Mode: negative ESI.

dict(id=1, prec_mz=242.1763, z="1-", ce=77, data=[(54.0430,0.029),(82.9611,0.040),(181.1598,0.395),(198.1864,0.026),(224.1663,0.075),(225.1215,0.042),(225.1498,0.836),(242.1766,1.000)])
C13H24NO3-; most likely C13H25NO3 as [M-H]-. No structure assigned. Likely class: Fatty Acyls. (p = 1.00). It comes off at 0.9 min.
Ranked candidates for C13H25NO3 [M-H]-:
  13-amino-13-oxotridecanoic acid, NC(=O)CCCCCCCCCCCC(=O)O (in silico) 0.17
  something else 0.83
Peaks:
  181.1598: C12H21O- (CH3NO2 lost)
  224.1663: C13H22NO2- (H2O lost)
  225.1498: C13H21O3- (NH3 lost)
  242.1766: precursor

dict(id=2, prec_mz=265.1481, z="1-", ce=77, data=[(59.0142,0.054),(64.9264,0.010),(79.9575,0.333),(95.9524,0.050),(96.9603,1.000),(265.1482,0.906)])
Dodecyl sulfate, CCCCCCCCCCCCOS(=O)(=O)O or a close isomer (C12H26O4S, [M-H]-). Likely class: Organic sulfuric acids and derivatives. (p = 0.91). It comes off at 0.9 min.
Ranked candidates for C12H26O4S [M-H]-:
  Dodecyl sulfate, CCCCCCCCCCCCOS(=O)(=O)O 0.91
  something else 0.09
Peaks:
  59.0142: C2H3O2-
  96.9603: HO4S-
  265.1482: precursor

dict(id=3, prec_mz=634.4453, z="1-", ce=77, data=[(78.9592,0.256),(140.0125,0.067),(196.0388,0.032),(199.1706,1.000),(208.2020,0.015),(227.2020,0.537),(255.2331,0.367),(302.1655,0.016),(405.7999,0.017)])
Lipid: PE 28:0 (C33H66NO8P, [M-H]-). Sum composition; the individual chains are not resolved. It comes off at 1.0 min.
Peaks:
  78.9592: O3P-
  140.0125: C2H7NO4P-
  199.1706: C12H23O2-
  227.2020: C14H27O2-
  255.2331: C16H31O2-

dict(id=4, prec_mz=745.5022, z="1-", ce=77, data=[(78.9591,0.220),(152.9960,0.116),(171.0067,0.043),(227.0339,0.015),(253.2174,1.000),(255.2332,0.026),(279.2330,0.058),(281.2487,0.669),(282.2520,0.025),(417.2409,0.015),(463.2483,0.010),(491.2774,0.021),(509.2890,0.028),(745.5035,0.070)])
[M-H]- of PG 16:1_18:1, C40H75O10P (rule-based lipid annotation). Chain lengths come from the fragments; sn-positions and double-bond positions are open. It comes off at 1.0 min.
Peaks:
  78.9591: O3P-
  152.9960: C3H6O5P-
  171.0067: C3H8O6P-
  253.2174: C16H29O2-
  279.2330: C18H31O2-
  281.2487: C18H33O2-
  745.5035: precursor

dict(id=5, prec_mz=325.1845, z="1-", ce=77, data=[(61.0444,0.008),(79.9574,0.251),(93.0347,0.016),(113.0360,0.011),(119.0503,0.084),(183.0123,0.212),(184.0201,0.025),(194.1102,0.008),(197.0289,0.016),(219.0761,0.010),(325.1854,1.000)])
C18H29O3S-; most likely C18H30O3S as [M-H]-. No structure assigned. Likely class: Benzene and substituted derivatives. (p = 0.99). It comes off at 1.0 min.
Ranked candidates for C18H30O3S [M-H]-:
  4-dodecan-3-ylbenzenesulfonic acid, CCCCCCCCCC(CC)c1ccc(S(=O)(=O)O)cc1 0.14
  2-dodecan-3-ylbenzenesulfonic acid, CCCCCCCCCC(CC)c1ccccc1S(=O)(=O)O 0.05
  4-dodecan-2-ylbenzenesulfonic acid, CCCCCCCCCCC(C)c1ccc(S(=O)(=O)O)cc1 0.05
  something else 0.76
Peaks:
  93.0347: C6H5O-
  119.0503: C8H7O-
  183.0123: C8H7O3S-
  184.0201: C8H8O3S-•
  197.0289: C9H9O3S-
  325.1854: precursor

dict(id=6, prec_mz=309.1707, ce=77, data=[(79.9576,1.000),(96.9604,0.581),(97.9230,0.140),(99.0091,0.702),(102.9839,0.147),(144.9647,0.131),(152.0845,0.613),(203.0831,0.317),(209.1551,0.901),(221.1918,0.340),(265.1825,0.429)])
Unassigned. It comes off at 1.0 min.

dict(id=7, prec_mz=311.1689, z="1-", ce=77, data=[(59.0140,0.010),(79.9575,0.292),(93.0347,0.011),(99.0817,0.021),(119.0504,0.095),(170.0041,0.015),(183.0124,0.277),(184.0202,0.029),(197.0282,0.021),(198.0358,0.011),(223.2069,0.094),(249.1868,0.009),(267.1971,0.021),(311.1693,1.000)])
C17H27O3S-; most likely C17H28O3S as [M-H]-. No structure assigned. Likely class: Benzene and substituted derivatives. (p = 0.99). It comes off at 0.9 min.
Ranked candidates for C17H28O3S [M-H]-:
  4-undecan-3-ylbenzenesulfonic acid, CCCCCCCCC(CC)c1ccc(S(=O)(=O)O)cc1 0.08
  4-undecan-2-ylbenzenesulfonic acid, CCCCCCCCCC(C)c1ccc(S(=O)(=O)O)cc1 0.08
  something else 0.84
Peaks:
  99.0817: C6H11O-
  119.0504: C8H7O-
  183.0124: C8H7O3S-
  184.0202: C8H8O3S-•
  197.0282: C9H9O3S-
  223.2069: C15H27O- (C2O2S lost)
  267.1971: C16H27O3- (CS lost)
  311.1693: precursor

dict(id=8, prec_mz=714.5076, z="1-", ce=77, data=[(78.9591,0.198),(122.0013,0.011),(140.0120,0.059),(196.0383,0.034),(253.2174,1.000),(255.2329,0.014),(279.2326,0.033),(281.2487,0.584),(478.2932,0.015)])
PE 16:1_18:1, C39H74NO8P, [M-H]-; phosphatidylethanolamine by its class-specific fragments. Double-bond positions are not determined. It comes off at 1.0 min.
Peaks:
  78.9591: O3P-
  140.0120: C2H7NO4P-
  253.2174: C16H29O2-
  281.2487: C18H33O2-

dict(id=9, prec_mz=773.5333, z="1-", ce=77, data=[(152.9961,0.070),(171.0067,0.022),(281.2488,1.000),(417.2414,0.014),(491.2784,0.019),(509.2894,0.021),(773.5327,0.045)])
[M-H]- of PG 18:1_18:1, C42H79O10P (rule-based lipid annotation). It comes off at 0.9 min.
Peaks:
  152.9961: C3H6O5P-
  281.2488: C18H33O2-
  773.5327: precursor

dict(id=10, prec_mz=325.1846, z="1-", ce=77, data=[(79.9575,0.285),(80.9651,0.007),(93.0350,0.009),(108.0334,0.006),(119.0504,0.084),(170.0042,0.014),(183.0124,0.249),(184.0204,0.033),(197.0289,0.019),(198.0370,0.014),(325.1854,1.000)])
C18H29O3S-; most likely C18H30O3S as [M-H]-. No structure assigned. Likely class: Benzene and substituted derivatives. (p = 0.99). It comes off at 0.9 min.
Ranked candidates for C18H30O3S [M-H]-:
  4-dodecan-3-ylbenzenesulfonic acid, CCCCCCCCCC(CC)c1ccc(S(=O)(=O)O)cc1 0.14
  2-dodecan-3-ylbenzenesulfonic acid, CCCCCCCCCC(CC)c1ccccc1S(=O)(=O)O 0.05
  4-dodecan-2-ylbenzenesulfonic acid, CCCCCCCCCCC(C)c1ccc(S(=O)(=O)O)cc1 0.05
  something else 0.76
Peaks:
  119.0504: C8H7O-
  183.0124: C8H7O3S-
  184.0204: C8H8O3S-•
  197.0289: C9H9O3S-
  325.1854: precursor

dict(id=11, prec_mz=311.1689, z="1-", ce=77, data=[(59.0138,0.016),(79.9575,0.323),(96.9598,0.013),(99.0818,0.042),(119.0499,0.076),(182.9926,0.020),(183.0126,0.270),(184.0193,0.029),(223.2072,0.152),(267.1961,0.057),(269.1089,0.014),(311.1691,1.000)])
C17H27O3S-; most likely C17H28O3S as [M-H]-. No structure assigned. Likely class: Benzene and substituted derivatives. (p = 0.98). It comes off at 1.0 min.
Ranked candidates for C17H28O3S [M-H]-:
  4-undecan-3-ylbenzenesulfonic acid, CCCCCCCCC(CC)c1ccc(S(=O)(=O)O)cc1 0.08
  4-undecan-2-ylbenzenesulfonic acid, CCCCCCCCCC(C)c1ccc(S(=O)(=O)O)cc1 0.08
  something else 0.84
Peaks:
  59.0138: C2H3O2-
  99.0818: C6H11O-
  119.0499: C8H7O-
  183.0126: C8H7O3S-
  223.2072: C15H27O- (C2O2S lost)
  267.1961: C16H27O3- (CS lost)
  311.1691: precursor

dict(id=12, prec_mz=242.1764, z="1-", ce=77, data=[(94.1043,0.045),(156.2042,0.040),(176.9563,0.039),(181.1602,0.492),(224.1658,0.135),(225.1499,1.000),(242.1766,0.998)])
C13H24NO3-; most likely C13H25NO3 as [M-H]-. No structure assigned. Likely class: Fatty Acyls. (p = 1.00). It comes off at 1.0 min.
Ranked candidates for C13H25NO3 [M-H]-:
  13-amino-13-oxotridecanoic acid, NC(=O)CCCCCCCCCCCC(=O)O (in silico) 0.17
  something else 0.83
Peaks:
  181.1602: C12H21O- (CH3NO2 lost)
  224.1658: C13H22NO2- (H2O lost)
  225.1499: C13H21O3- (NH3 lost)
  242.1766: precursor

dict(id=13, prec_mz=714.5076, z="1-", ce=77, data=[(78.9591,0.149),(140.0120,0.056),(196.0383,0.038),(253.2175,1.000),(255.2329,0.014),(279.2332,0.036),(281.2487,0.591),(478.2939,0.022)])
phosphatidylethanolamine; PE 16:1_18:1; C39H74NO8P; [M-H]-. It comes off at 0.9 min.
Peaks:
  78.9591: O3P-
  140.0120: C2H7NO4P-
  253.2175: C16H29O2-
  281.2487: C18H33O2-

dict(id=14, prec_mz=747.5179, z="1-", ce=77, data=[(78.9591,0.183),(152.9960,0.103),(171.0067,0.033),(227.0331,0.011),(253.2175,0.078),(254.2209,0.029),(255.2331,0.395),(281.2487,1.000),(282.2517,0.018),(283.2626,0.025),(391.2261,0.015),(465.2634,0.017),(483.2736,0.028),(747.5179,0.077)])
phosphatidylglycerol (or its isomer BMP); PG 16:0_18:1; C40H77O10P; [M-H]-. It comes off at 0.9 min.
Peaks:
  78.9591: O3P-
  152.9960: C3H6O5P-
  253.2175: C16H29O2-
  255.2331: C16H31O2-
  281.2487: C18H33O2-
  747.5179: precursor

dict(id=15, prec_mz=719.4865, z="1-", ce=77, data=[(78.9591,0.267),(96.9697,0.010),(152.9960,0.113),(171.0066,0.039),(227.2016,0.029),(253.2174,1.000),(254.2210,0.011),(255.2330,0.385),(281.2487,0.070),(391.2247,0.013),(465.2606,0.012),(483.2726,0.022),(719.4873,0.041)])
PG 16:0_16:1, C38H73O10P, [M-H]-; phosphatidylglycerol (or its isomer BMP) by its class-specific fragments. It comes off at 0.9 min.
Peaks:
  78.9591: O3P-
  152.9960: C3H6O5P-
  253.2174: C16H29O2-
  255.2330: C16H31O2-
  281.2487: C18H33O2-
  719.4873: precursor

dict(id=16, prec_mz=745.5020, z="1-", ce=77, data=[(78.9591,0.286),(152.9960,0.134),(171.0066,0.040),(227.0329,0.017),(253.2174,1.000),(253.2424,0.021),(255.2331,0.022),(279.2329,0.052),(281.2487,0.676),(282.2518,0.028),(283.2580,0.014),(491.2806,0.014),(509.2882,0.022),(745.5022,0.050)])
[M-H]- of PG 16:1_18:1, C40H75O10P (rule-based lipid annotation). Double-bond positions are not determined. It comes off at 0.9 min.
Peaks:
  78.9591: O3P-
  152.9960: C3H6O5P-
  253.2174: C16H29O2-
  279.2329: C18H31O2-
  281.2487: C18H33O2-
  745.5022: precursor

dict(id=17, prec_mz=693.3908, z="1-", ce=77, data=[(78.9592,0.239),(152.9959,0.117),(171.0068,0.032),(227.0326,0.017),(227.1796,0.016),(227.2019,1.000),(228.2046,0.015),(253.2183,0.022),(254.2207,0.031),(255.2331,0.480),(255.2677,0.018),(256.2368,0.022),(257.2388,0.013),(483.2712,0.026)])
No annotation. It comes off at 0.9 min.

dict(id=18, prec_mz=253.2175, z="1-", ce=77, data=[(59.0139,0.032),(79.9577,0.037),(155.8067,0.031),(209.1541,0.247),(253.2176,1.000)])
Ion formula C16H29O2-; adduct and structure open. Possibly formed in the source. (p = 1.00). It comes off at 1.0 min.
Peaks:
  59.0139: C2H3O2-
  209.1541: C13H21O2- (C3H8 lost)
  253.2176: precursor

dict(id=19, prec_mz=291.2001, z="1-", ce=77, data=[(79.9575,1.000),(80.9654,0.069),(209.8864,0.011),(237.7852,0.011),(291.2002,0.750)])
C15H31O3S-; most likely C15H32O3S as [M-H]-. No structure assigned. Likely class: Organic sulfonic acids and derivatives. (p = 0.97). It comes off at 1.0 min.
Ranked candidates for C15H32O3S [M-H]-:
  pentadecane-1-sulfonic acid, CCCCCCCCCCCCCCCS(=O)(=O)O 0.30
  pentadecane-4-sulfonic acid, CCCCCCCCCCCC(CCC)S(=O)(=O)O 0.03
  something else 0.67
Peaks:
  80.9654: HO3S-
  291.2002: precursor

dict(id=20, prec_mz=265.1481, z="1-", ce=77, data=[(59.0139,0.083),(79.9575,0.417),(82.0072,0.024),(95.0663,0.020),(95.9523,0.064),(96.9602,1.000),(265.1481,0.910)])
Dodecyl sulfate, CCCCCCCCCCCCOS(=O)(=O)O or a close isomer (C12H26O4S, [M-H]-). Likely class: Organic sulfuric acids and derivatives. (p = 0.91). It comes off at 1.0 min.
Ranked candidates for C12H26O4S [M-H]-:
  Dodecyl sulfate, CCCCCCCCCCCCOS(=O)(=O)O 0.91
  something else 0.09
Peaks:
  59.0139: C2H3O2-
  96.9602: HO4S-
  265.1481: precursor

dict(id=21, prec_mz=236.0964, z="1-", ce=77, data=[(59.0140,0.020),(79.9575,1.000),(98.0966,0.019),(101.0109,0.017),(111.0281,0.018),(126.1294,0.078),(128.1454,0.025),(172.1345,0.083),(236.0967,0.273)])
C9H18NO4S-; most likely C9H19NO4S as [M-H]-. No structure assigned. (p = 0.99). It comes off at 0.9 min.
Ranked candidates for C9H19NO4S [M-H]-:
  (dibutylamino)-oxomethanesulfonic acid, CCCCN(CCCC)C(=O)S(=O)(=O)O 0.11
  something else 0.89
Peaks:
  126.1294: C8H16N-
  172.1345: C9H18NO2- (O2S lost)
  236.0967: precursor

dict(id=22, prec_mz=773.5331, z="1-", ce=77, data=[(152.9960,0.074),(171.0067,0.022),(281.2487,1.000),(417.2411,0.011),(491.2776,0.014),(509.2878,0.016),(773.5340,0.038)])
[M-H]- of PG 18:1_18:1, C42H79O10P (rule-based lipid annotation). Double-bond positions are not determined. It comes off at 1.0 min.
Peaks:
  152.9960: C3H6O5P-
  281.2487: C18H33O2-
  773.5340: precursor

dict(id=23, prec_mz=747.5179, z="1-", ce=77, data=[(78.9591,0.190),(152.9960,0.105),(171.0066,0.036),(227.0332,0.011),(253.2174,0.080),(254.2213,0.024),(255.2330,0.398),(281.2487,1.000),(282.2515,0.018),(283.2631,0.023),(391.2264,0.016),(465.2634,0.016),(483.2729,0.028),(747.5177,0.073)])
phosphatidylglycerol (or its isomer BMP); PG 16:0_18:1; C40H77O10P; [M-H]-. Double-bond positions are not determined. It comes off at 1.0 min.
Peaks:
  78.9591: O3P-
  152.9960: C3H6O5P-
  253.2174: C16H29O2-
  255.2330: C16H31O2-
  281.2487: C18H33O2-
  747.5177: precursor

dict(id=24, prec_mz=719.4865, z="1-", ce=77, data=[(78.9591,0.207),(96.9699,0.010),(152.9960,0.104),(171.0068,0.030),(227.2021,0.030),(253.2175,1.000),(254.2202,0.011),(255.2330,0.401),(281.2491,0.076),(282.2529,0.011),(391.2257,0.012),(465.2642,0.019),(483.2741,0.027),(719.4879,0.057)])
Level 3: PG 16:0_16:1 | C38H73O10P | [M-H]-. It comes off at 1.0 min.
Peaks:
  78.9591: O3P-
  152.9960: C3H6O5P-
  253.2175: C16H29O2-
  255.2330: C16H31O2-
  281.2491: C18H33O2-
  719.4879: precursor

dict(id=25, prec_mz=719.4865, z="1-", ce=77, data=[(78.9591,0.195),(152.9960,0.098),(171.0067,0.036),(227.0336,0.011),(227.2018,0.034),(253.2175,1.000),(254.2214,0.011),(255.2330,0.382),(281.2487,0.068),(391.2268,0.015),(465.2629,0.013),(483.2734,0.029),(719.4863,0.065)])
[M-H]- of PG 16:0_16:1, C38H73O10P (rule-based lipid annotation). It comes off at 0.9 min.
Peaks:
  78.9591: O3P-
  152.9960: C3H6O5P-
  253.2175: C16H29O2-
  255.2330: C16H31O2-
  281.2487: C18H33O2-
  719.4863: precursor

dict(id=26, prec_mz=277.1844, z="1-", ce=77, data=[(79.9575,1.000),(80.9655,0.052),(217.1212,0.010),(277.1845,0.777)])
C14H29O3S-; most likely C14H30O3S as [M-H]-. No structure assigned. Likely class: Organic sulfonic acids and derivatives. (p = 0.98). It comes off at 1.0 min.
Ranked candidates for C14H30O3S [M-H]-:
  tetradecane-1-sulfonic acid, CCCCCCCCCCCCCCS(=O)(=O)O 0.46
  tetradecane-6-sulfonic acid, CCCCCCCCC(CCCCC)S(=O)(=O)O 0.03
  tetradecane-5-sulfonic acid, CCCCCCCCCC(CCCC)S(=O)(=O)O 0.03
  something else 0.48
Peaks:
  80.9655: HO3S-
  277.1845: precursor

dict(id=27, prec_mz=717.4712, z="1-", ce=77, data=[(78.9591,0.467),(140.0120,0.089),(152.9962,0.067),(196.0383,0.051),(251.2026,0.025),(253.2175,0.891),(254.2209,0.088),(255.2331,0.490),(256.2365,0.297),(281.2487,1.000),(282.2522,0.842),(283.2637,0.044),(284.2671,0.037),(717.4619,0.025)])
C38H70O10P-; most likely C38H71O10P as [M-H]-. No structure assigned. Likely class: Glycerophospholipids. (p = 0.98). It comes off at 0.9 min.
Peaks:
  78.9591: O3P-
  152.9962: C3H6O5P-
  253.2175: C16H29O2-
  255.2331: C16H31O2-
  281.2487: C18H33O2-
  283.2637: C18H35O2-

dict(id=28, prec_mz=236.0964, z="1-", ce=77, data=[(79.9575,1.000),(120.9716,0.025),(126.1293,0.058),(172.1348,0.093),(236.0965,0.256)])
C9H18NO4S-; most likely C9H19NO4S as [M-H]-. No structure assigned. (p = 0.99). It comes off at 1.0 min.
Ranked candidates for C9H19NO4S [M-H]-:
  (dibutylamino)-oxomethanesulfonic acid, CCCCN(CCCC)C(=O)S(=O)(=O)O 0.11
  something else 0.89
Peaks:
  126.1293: C8H16N-
  172.1348: C9H18NO2- (O2S lost)
  236.0965: precursor

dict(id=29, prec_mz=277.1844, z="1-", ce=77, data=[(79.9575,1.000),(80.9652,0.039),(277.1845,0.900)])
C14H29O3S-; most likely C14H30O3S as [M-H]-. No structure assigned. Likely class: Organic sulfonic acids and derivatives. (p = 0.98). It comes off at 0.9 min.
Ranked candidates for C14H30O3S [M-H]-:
  tetradecane-1-sulfonic acid, CCCCCCCCCCCCCCS(=O)(=O)O 0.46
  tetradecane-6-sulfonic acid, CCCCCCCCC(CCCCC)S(=O)(=O)O 0.03
  tetradecane-5-sulfonic acid, CCCCCCCCCC(CCCC)S(=O)(=O)O 0.03
  something else 0.48

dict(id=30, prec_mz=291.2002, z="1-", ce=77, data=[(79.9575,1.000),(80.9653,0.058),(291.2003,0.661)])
C15H31O3S-; most likely C15H32O3S as [M-H]-. No structure assigned. Likely class: Organic sulfonic acids and derivatives. (p = 0.97). It comes off at 0.9 min.
Ranked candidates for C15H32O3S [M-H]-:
  pentadecane-1-sulfonic acid, CCCCCCCCCCCCCCCS(=O)(=O)O 0.30
  pentadecane-4-sulfonic acid, CCCCCCCCCCCC(CCC)S(=O)(=O)O 0.03
  something else 0.67
Peaks:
  80.9653: HO3S-
  291.2003: precursor

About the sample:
Species: Escherichia coli
Mass spectrometer: Thermo Orbitrap Exploris 240
Strain: clinical isolate
Treatment: untreated growth control
Material: bacterial cell pellet
Time: 0 h
Project: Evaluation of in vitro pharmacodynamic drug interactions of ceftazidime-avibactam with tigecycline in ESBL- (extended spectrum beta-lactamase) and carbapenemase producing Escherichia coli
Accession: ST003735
